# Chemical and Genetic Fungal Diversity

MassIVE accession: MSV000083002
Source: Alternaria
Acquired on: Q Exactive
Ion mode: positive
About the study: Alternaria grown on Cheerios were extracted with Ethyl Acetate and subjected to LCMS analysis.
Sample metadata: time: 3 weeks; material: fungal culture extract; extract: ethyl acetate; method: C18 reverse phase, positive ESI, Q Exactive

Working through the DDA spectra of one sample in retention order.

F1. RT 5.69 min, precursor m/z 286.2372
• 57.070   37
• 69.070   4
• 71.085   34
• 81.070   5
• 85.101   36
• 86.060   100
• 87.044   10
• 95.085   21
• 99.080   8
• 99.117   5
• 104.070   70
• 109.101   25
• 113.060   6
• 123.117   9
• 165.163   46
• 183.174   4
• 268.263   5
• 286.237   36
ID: Likely formula C16H31NO3 ([M+H]+, ion C16H32NO3+). Likely class: Carboxylic acids and derivatives.
Fragment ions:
- 57.070: C4H9+
- 69.070: C5H9+
- 71.085: C5H11+
- 81.070: C6H9+
- 85.101: C6H13+
- 86.060: C4H8NO+
- 87.044: C4H7O2+
- 95.085: C7H11+
- 99.080: C6H11O+
- 99.117: C7H15+
- 104.070: C4H10NO2+
- 109.101: C8H13+
- 113.060: C6H9O2+
- 123.117: C9H15+
- 165.163: C12H21+
- 183.174: C12H23O+
- 286.237: C16H32NO3+ precursor

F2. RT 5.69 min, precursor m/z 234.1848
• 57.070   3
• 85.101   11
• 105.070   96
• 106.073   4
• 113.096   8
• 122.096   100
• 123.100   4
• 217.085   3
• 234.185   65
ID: Likely formula C15H23NO ([M+H]+, ion C15H24NO+). Likely class: Fatty Acyls.
Fragment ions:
- 85.101: C6H13+
- 105.070: C8H9+
- 113.096: C7H13O+
- 122.096: C8H12N+
- 234.185: C15H24NO+ precursor
Candidates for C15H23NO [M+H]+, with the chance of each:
- N-(2-phenylethyl)heptanamide, CCCCCCC(=O)NCCc1ccccc1 (in silico) 0.11
- none of these 0.89

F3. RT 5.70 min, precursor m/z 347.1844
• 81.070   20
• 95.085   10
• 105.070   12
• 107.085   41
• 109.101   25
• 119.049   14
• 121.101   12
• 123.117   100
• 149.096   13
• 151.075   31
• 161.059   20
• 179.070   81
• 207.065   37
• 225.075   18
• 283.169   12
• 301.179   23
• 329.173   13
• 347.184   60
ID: Composition C20H27O5+; not identified further.
Fragment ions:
- 81.070: C6H9+
- 95.085: C7H11+
- 105.070: C8H9+
- 107.085: C8H11+
- 109.101: C8H13+
- 119.049: C8H7O+
- 121.101: C9H13+
- 123.117: C9H15+
- 149.096: C10H13O+
- 151.075: C9H11O2+
- 161.059: C10H9O2+
- 179.070: C10H11O3+
- 207.065: C11H11O4+
- 225.075: C11H13O5+
- 283.169: C19H23O2+ (loss of CH2O2 + H2O)
- 301.179: C19H25O3+ (loss of CH2O2)
- 329.173: C20H25O4+ (loss of H2O)
- 347.184: C20H27O5+ precursor

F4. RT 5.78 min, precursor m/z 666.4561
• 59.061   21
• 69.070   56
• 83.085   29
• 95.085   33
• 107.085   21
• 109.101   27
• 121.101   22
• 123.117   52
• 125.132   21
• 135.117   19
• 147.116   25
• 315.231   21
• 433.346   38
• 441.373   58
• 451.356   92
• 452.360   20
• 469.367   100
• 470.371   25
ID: Likely formula C37H60O9 ([M+NH4]+, ion C37H64NO9+).
Fragment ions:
- 69.070: C5H9+
- 83.085: C6H11+
- 95.085: C7H11+
- 107.085: C8H11+
- 109.101: C8H13+
- 121.101: C9H13+
- 123.117: C9H15+
- 125.132: C9H17+
- 135.117: C10H15+
- 147.116: C11H15+
- 315.231: C21H31O2+
- 441.373: C30H49O2+
- 469.367: C31H49O3+

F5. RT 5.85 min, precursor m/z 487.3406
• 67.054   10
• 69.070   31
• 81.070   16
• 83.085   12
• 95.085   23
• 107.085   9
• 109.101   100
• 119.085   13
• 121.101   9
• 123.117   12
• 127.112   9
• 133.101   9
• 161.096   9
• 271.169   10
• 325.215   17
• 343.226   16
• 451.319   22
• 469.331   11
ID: Composition C30H47O5+; not identified further.
Fragment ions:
- 67.054: C5H7+
- 69.070: C5H9+
- 81.070: C6H9+
- 83.085: C6H11+
- 95.085: C7H11+
- 107.085: C8H11+
- 109.101: C8H13+
- 119.085: C9H11+
- 121.101: C9H13+
- 123.117: C9H15+
- 127.112: C8H15O+
- 133.101: C10H13+
- 161.096: C11H13O+
- 271.169: C18H23O2+
- 325.215: C22H29O2+
- 343.226: C22H31O3+
- 451.319: C30H43O3+ (loss of 2 H2O)
- 469.331: C30H45O4+ (loss of H2O)

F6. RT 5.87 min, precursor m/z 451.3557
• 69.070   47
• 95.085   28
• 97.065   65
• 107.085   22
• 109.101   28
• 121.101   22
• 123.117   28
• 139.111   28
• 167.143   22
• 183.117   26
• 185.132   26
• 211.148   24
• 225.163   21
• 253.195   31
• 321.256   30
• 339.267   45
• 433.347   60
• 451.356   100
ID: Composition C31H47O2+; not identified further.
Fragment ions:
- 69.070: C5H9+
- 95.085: C7H11+
- 97.065: C6H9O+
- 107.085: C8H11+
- 109.101: C8H13+
- 121.101: C9H13+
- 123.117: C9H15+
- 139.111: C9H15O+
- 167.143: C11H19O+
- 183.117: C14H15+
- 185.132: C14H17+
- 211.148: C16H19+
- 225.163: C17H21+
- 253.195: C19H25+
- 321.256: C24H33+
- 339.267: C24H35O+
- 451.356: C31H47O2+ precursor

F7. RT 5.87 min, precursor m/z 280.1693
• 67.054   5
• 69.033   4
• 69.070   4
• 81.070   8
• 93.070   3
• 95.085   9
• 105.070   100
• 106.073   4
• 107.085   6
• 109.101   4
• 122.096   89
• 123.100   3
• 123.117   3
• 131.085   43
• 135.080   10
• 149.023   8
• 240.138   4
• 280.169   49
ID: Likely formula C19H21NO ([M+H]+, ion C19H22NO+).
Fragment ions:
- 67.054: C5H7+
- 69.033: C4H5O+
- 81.070: C6H9+
- 95.085: C7H11+
- 105.070: C8H9+
- 107.085: C8H11+
- 109.101: C8H13+
- 122.096: C8H12N+
- 131.085: C10H11+
- 135.080: C9H11O+
- 280.169: C19H22NO+ precursor
Candidates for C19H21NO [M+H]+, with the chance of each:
- 2-(2,3-dihydro-1H-inden-5-yl)-N-(2-phenylethyl)acetamide, O=C(Cc1ccc2c(c1)CCC2)NCCc1ccccc1 0.13
- none of these 0.87

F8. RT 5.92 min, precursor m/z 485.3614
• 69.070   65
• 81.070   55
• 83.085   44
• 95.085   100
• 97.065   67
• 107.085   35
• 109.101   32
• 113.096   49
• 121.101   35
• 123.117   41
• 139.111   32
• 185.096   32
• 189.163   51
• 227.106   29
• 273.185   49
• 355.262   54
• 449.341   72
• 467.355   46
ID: Composition C31H49O4+; not identified further.
Fragment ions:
- 69.070: C5H9+
- 81.070: C6H9+
- 83.085: C6H11+
- 95.085: C7H11+
- 97.065: C6H9O+
- 107.085: C8H11+
- 109.101: C8H13+
- 113.096: C7H13O+
- 121.101: C9H13+
- 123.117: C9H15+
- 139.111: C9H15O+
- 185.096: C13H13O+
- 189.163: C14H21+
- 227.106: C15H15O2+
- 273.185: C18H25O2+
- 355.262: C24H35O2+
- 449.341: C31H45O2+ (loss of 2 H2O)

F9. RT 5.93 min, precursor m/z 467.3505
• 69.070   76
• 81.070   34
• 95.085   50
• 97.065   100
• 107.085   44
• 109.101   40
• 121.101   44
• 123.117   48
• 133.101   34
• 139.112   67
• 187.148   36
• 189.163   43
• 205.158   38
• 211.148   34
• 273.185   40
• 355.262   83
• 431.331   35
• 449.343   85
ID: Composition C31H47O3+; not identified further. Co-elutes with F8, which gives this ion as a fragment: possibly formed in the source.
Fragment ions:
- 69.070: C5H9+
- 81.070: C6H9+
- 95.085: C7H11+
- 97.065: C6H9O+
- 107.085: C8H11+
- 109.101: C8H13+
- 121.101: C9H13+
- 123.117: C9H15+
- 133.101: C10H13+
- 139.112: C9H15O+
- 187.148: C14H19+
- 189.163: C14H21+
- 205.158: C14H21O+
- 211.148: C16H19+
- 273.185: C18H25O2+
- 355.262: C24H35O2+
- 431.331: C31H43O+ (loss of 2 H2O)

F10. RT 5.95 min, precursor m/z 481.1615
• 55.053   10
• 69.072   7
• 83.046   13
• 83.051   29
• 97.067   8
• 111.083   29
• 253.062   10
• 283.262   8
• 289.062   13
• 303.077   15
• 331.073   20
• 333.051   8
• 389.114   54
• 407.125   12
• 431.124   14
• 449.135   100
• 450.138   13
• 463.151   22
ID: Likely formula C24H29ClO8 ([M+H]+, ion C24H30ClO8+).
Fragment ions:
- 253.062: C13H14ClO3+
- 289.062: C16H14ClO3+
- 303.077: C17H16ClO3+
- 331.073: C18H16ClO4+
- 333.051: C17H14ClO5+
- 389.114: C21H22ClO5+ (loss of C3H8O3)
- 407.125: C21H24ClO6+ (loss of C3H6O2)
- 431.124: C23H24ClO6+ (loss of CH6O2)
- 449.135: C23H26ClO7+ (loss of CH4O)
- 463.151: C24H28ClO7+ (loss of H2O)

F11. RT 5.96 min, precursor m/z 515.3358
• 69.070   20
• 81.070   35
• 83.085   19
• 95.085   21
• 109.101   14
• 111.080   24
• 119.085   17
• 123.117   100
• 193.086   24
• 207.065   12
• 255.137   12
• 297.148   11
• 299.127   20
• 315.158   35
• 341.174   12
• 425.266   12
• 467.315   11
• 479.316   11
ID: Composition C31H47O6+; not identified further.
Fragment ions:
- 69.070: C5H9+
- 81.070: C6H9+
- 83.085: C6H11+
- 95.085: C7H11+
- 109.101: C8H13+
- 111.080: C7H11O+
- 119.085: C9H11+
- 123.117: C9H15+
- 193.086: C11H13O3+
- 207.065: C11H11O4+
- 255.137: C17H19O2+
- 297.148: C19H21O3+
- 299.127: C18H19O4+
- 315.158: C19H23O4+
- 341.174: C21H25O4+
- 467.315: C30H43O4+ (loss of CH4O2)
- 479.316: C31H43O4+ (loss of 2 H2O)

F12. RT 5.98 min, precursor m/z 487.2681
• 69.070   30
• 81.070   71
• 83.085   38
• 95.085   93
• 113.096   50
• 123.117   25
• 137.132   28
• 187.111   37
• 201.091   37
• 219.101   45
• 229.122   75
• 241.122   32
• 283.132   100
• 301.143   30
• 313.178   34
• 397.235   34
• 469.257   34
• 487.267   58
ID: Composition C28H39O7+; not identified further.
Fragment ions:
- 69.070: C5H9+
- 81.070: C6H9+
- 83.085: C6H11+
- 95.085: C7H11+
- 113.096: C7H13O+
- 123.117: C9H15+
- 137.132: C10H17+
- 187.111: C13H15O+
- 201.091: C13H13O2+
- 219.101: C13H15O3+
- 229.122: C15H17O2+
- 241.122: C16H17O2+
- 283.132: C18H19O3+
- 301.143: C18H21O4+
- 313.178: C20H25O3+
- 397.235: C25H33O4+ (loss of C3H6O3)
- 469.257: C28H37O6+ (loss of H2O)
- 487.267: C28H39O7+ precursor

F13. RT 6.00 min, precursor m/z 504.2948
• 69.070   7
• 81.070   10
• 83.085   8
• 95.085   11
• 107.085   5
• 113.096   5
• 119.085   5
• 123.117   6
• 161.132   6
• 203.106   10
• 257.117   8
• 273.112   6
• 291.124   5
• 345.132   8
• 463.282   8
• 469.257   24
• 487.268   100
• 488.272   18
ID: Likely formula C28H38O7 ([M+NH4]+, ion C28H42NO7+).
Fragment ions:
- 69.070: C5H9+
- 81.070: C6H9+
- 83.085: C6H11+
- 95.085: C7H11+
- 107.085: C8H11+
- 113.096: C7H13O+
- 119.085: C9H11+
- 123.117: C9H15+
- 161.132: C12H17+
- 203.106: C13H15O2+
- 257.117: C16H17O3+
- 273.112: C16H17O4+
- 345.132: C19H21O6+
- 469.257: C28H37O6+ (loss of H2O + NH3)
- 487.268: C28H39O7+ (loss of NH3)

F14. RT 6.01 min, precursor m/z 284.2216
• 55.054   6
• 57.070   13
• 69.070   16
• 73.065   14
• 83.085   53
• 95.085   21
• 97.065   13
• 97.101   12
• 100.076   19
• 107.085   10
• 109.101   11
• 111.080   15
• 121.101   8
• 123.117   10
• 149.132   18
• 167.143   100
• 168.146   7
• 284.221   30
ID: Composition C16H30NO3+; not identified further.
Fragment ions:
- 55.054: C4H7+
- 57.070: C4H9+
- 69.070: C5H9+
- 73.065: C4H9O+
- 83.085: C6H11+
- 95.085: C7H11+
- 97.065: C6H9O+
- 97.101: C7H13+
- 100.076: C5H10NO+
- 107.085: C8H11+
- 109.101: C8H13+
- 111.080: C7H11O+
- 121.101: C9H13+
- 123.117: C9H15+
- 149.132: C11H17+
- 167.143: C11H19O+
- 284.221: C16H30NO3+ precursor

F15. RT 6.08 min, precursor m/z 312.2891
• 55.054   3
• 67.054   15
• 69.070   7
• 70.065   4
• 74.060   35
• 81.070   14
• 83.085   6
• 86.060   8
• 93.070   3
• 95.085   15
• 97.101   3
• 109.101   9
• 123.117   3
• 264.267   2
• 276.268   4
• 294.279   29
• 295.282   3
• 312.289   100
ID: Level 3: related to SPB 17:1;O2, with +C2H2 (+26.0157 Da). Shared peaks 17, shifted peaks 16. Formula C19H37NO2, [M+H]+. The formula is firmer than the structure.
Fragment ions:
- 55.054: C4H7+
- 67.054: C5H7+
- 69.070: C5H9+
- 70.065: C4H8N+
- 74.060: C3H8NO+
- 81.070: C6H9+
- 83.085: C6H11+
- 86.060: C4H8NO+
- 93.070: C7H9+
- 95.085: C7H11+
- 97.101: C7H13+
- 109.101: C8H13+
- 123.117: C9H15+
- 264.267: C18H34N+ (loss of CH4O2)
- 276.268: C19H34N+ (loss of 2 H2O)
- 294.279: C19H36NO+ (loss of H2O)
- 312.289: C19H38NO2+ precursor

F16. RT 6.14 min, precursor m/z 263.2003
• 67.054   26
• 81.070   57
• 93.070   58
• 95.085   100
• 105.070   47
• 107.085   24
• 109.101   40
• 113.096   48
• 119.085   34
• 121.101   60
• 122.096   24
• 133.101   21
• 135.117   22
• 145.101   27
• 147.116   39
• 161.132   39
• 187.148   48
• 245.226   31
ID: Composition C17H27O2+; not identified further.
Fragment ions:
- 67.054: C5H7+
- 81.070: C6H9+
- 93.070: C7H9+
- 95.085: C7H11+
- 105.070: C8H9+
- 107.085: C8H11+
- 109.101: C8H13+
- 113.096: C7H13O+
- 119.085: C9H11+
- 121.101: C9H13+
- 133.101: C10H13+
- 135.117: C10H15+
- 145.101: C11H13+
- 147.116: C11H15+
- 161.132: C12H17+
- 187.148: C14H19+ (loss of C3H8O2)

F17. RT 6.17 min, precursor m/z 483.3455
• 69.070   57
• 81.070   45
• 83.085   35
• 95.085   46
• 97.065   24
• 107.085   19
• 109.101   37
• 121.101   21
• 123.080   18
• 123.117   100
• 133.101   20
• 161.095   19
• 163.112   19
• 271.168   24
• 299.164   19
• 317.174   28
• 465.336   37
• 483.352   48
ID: Composition C31H47O4+; not identified further.
Fragment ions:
- 69.070: C5H9+
- 81.070: C6H9+
- 83.085: C6H11+
- 95.085: C7H11+
- 97.065: C6H9O+
- 107.085: C8H11+
- 109.101: C8H13+
- 121.101: C9H13+
- 123.080: C8H11O+
- 123.117: C9H15+
- 133.101: C10H13+
- 161.095: C11H13O+
- 163.112: C11H15O+
- 271.168: C18H23O2+
- 299.164: C19H23O3+
- 317.174: C19H25O4+
- 465.336: C31H45O3+ (loss of H2O)

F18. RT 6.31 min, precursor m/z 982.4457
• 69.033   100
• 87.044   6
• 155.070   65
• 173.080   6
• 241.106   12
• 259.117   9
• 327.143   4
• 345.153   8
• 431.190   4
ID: Likely formula C44H68O23 ([M+NH4]+, ion C44H72NO23+).
Fragment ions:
- 69.033: C4H5O+
- 87.044: C4H7O2+
- 155.070: C8H11O3+
- 173.080: C8H13O4+
- 241.106: C12H17O5+
- 259.117: C12H19O6+
- 345.153: C16H25O8+
Candidates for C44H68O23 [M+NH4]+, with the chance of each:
- CC(O)CC(=O)OC(C)CC(=O)OC(C)CC(=O)OC(C)CC(=O)OC(C)CC(=O)OC(C)CC(=O)OC(C)CC(=O)OC(C)CC(=O)OC(C)CC(=O)OC(C)CC(=O)OC(C)CC(=O)O (in silico) 0.19
- none of these 0.81

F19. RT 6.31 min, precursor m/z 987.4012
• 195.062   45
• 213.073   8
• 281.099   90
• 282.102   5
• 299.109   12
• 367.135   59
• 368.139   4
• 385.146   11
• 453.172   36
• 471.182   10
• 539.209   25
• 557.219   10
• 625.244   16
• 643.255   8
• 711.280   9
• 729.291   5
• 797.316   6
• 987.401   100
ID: Likely formula C44H68O23 ([M+Na]+, ion C44H68NaO23+). Likely class: Carboxylic acids and derivatives.
Fragment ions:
- 195.062: C8H12NaO4+
- 213.073: C8H14NaO5+
- 281.099: C12H18NaO6+
- 299.109: C12H20NaO7+
- 367.135: C16H24NaO8+
- 385.146: C16H26NaO9+
- 453.172: C20H30NaO10+
- 471.182: C20H32NaO11+
- 557.219: C24H38NaO13+
- 625.244: C28H42NaO14+
- 643.255: C28H44NaO15+
- 711.280: C32H48NaO16+
- 729.291: C32H50NaO17+
- 987.401: C44H68NaO23+ precursor
Candidates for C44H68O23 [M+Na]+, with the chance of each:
- CC(O)CC(=O)OC(C)CC(=O)OC(C)CC(=O)OC(C)CC(=O)OC(C)CC(=O)OC(C)CC(=O)OC(C)CC(=O)OC(C)CC(=O)OC(C)CC(=O)OC(C)CC(=O)OC(C)CC(=O)O (in silico) 0.22
- none of these 0.78

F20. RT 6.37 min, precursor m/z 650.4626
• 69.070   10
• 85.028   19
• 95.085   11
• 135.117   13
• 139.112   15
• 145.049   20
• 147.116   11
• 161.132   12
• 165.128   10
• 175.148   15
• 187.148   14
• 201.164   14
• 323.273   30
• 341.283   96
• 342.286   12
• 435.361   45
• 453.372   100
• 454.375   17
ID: Likely formula C37H60O8 ([M+NH4]+, ion C37H64NO8+).
Fragment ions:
- 69.070: C5H9+
- 85.028: C4H5O2+
- 95.085: C7H11+
- 135.117: C10H15+
- 139.112: C9H15O+
- 145.049: C6H9O4+
- 147.116: C11H15+
- 161.132: C12H17+
- 165.128: C11H17O+
- 175.148: C13H19+
- 187.148: C14H19+
- 201.164: C15H21+
- 323.273: C24H35+
- 341.283: C24H37O+
- 453.372: C31H49O2+

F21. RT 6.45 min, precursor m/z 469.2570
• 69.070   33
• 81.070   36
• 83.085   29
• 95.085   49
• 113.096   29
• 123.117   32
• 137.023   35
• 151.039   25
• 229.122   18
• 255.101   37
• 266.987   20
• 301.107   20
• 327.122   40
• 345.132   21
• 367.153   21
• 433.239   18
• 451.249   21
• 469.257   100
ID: Formula only (level 4): ion C28H37O6+; adduct uncertain.
Fragment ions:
- 69.070: C5H9+
- 81.070: C6H9+
- 83.085: C6H11+
- 95.085: C7H11+
- 113.096: C7H13O+
- 123.117: C9H15+
- 137.023: C7H5O3+
- 151.039: C8H7O3+
- 229.122: C15H17O2+
- 255.101: C16H15O3+
- 301.107: C17H17O5+
- 327.122: C19H19O5+
- 345.132: C19H21O6+
- 367.153: C22H23O5+
- 451.249: C28H35O5+ (loss of H2O)
- 469.257: C28H37O6+ precursor

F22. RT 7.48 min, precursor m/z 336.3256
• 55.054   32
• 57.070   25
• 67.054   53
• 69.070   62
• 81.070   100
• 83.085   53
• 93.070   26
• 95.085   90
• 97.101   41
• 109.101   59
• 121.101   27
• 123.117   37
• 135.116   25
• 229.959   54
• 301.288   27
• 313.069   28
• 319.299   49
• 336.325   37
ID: Composition C22H42NO+; not identified further.
Fragment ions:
- 55.054: C4H7+
- 57.070: C4H9+
- 67.054: C5H7+
- 69.070: C5H9+
- 81.070: C6H9+
- 83.085: C6H11+
- 93.070: C7H9+
- 95.085: C7H11+
- 97.101: C7H13+
- 109.101: C8H13+
- 121.101: C9H13+
- 123.117: C9H15+
- 135.116: C10H15+
- 301.288: C22H37+ (loss of H2O + NH3)
- 319.299: C22H39O+ (loss of NH3)
- 336.325: C22H42NO+ precursor

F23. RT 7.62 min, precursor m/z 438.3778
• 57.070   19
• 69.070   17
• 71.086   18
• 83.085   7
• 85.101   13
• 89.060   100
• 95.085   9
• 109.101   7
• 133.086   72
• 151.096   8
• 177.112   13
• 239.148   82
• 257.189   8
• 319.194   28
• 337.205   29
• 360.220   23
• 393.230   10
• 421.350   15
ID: Likely formula C23H48O6 ([M+NH4]+, ion C23H52NO6+). Likely class: Organooxygen compounds.
Fragment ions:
- 57.070: C4H9+
- 69.070: C5H9+
- 71.086: C5H11+
- 83.085: C6H11+
- 85.101: C6H13+
- 95.085: C7H11+
- 109.101: C8H13+
- 151.096: C6H15O4+
- 239.148: C10H23O6+
Candidates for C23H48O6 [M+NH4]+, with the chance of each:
- 2-[2-[2-[2-(2-tridecoxyethoxy)ethoxy]ethoxy]ethoxy]ethanol, CCCCCCCCCCCCCOCCOCCOCCOCCOCCO 0.14
- CCCCCCCCCCCC(C)OCCOCCOCCOCCOCCO (in silico) 0.09
- CCCCCCCC(CCCCC)OCCOCCOCCOCCOCCO 0.03
- none of these 0.74

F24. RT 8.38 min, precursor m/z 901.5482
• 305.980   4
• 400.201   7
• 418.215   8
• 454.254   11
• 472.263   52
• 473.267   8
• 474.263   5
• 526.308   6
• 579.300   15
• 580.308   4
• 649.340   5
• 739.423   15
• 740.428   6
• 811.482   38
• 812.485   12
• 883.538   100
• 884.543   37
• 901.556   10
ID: No annotation.

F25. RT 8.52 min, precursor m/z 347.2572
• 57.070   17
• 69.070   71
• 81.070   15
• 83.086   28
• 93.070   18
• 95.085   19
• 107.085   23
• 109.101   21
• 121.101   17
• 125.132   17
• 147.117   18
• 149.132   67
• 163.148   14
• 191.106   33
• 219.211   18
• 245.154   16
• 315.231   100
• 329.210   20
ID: Composition C22H35O3+; not identified further.
Fragment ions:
- 57.070: C4H9+
- 69.070: C5H9+
- 81.070: C6H9+
- 83.086: C6H11+
- 93.070: C7H9+
- 95.085: C7H11+
- 107.085: C8H11+
- 109.101: C8H13+
- 121.101: C9H13+
- 125.132: C9H17+
- 147.117: C11H15+
- 149.132: C11H17+
- 163.148: C12H19+
- 191.106: C12H15O2+
- 219.211: C16H27+
- 245.154: C16H21O2+
- 315.231: C21H31O2+ (loss of CH4O)

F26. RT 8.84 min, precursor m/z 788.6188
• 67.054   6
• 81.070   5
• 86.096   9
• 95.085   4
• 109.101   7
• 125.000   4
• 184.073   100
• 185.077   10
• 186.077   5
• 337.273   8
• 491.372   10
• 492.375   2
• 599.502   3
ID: [M+H]+ of PC 36:1, C44H86NO8P.
Fragment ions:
- 67.054: C5H7+
- 81.070: C6H9+
- 86.096: C5H12N+
- 109.101: C8H13+
- 184.073: C5H15NO4P+
- 337.273: C21H37O3+

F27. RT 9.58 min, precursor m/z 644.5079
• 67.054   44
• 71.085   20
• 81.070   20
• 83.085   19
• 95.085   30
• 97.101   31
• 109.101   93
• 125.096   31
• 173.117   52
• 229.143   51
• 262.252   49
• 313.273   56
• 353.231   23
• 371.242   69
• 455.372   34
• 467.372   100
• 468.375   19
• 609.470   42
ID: Composition C36H70NO8+; not identified further.
Fragment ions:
- 67.054: C5H7+
- 71.085: C5H11+
- 81.070: C6H9+
- 83.085: C6H11+
- 95.085: C7H11+
- 97.101: C7H13+
- 109.101: C8H13+
- 125.096: C8H13O+
- 173.117: C9H17O3+
- 229.143: C12H21O4+
- 262.252: C18H32N+
- 313.273: C19H37O3+
- 353.231: C20H33O5+
- 371.242: C20H35O6+
- 455.372: C27H51O5+
- 467.372: C28H51O5+
- 609.470: C36H65O7+ (loss of H2O + NH3)

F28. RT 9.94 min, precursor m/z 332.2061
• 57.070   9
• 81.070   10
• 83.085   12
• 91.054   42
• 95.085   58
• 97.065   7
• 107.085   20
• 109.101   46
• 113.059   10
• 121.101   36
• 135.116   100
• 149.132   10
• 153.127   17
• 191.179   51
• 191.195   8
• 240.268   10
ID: Tentative composition C16H30NO6+.
Fragment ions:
- 57.070: C4H9+
- 81.070: C6H9+
- 83.085: C6H11+
- 91.054: C7H7+
- 95.085: C7H11+
- 97.065: C6H9O+
- 107.085: C8H11+
- 109.101: C8H13+
- 113.059: C6H9O2+
- 121.101: C9H13+
- 135.116: C10H15+
- 149.132: C11H17+
- 153.127: C10H17O+
- 191.179: C14H23+

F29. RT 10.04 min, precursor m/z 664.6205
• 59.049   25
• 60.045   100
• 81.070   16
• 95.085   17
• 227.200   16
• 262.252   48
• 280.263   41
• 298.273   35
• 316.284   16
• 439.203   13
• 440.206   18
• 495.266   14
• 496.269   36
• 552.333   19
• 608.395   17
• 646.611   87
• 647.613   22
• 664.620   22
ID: Likely formula C42H81NO4 ([M+H]+, ion C42H82NO4+).
Fragment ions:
- 59.049: C3H7O+
- 60.045: C2H6NO+
- 81.070: C6H9+
- 95.085: C7H11+
- 227.200: C14H27O2+
- 262.252: C18H32N+
- 280.263: C18H34NO+
- 298.273: C18H36NO2+
- 316.284: C18H38NO3+
- 646.611: C42H80NO3+ (loss of H2O)
- 664.620: C42H82NO4+ precursor
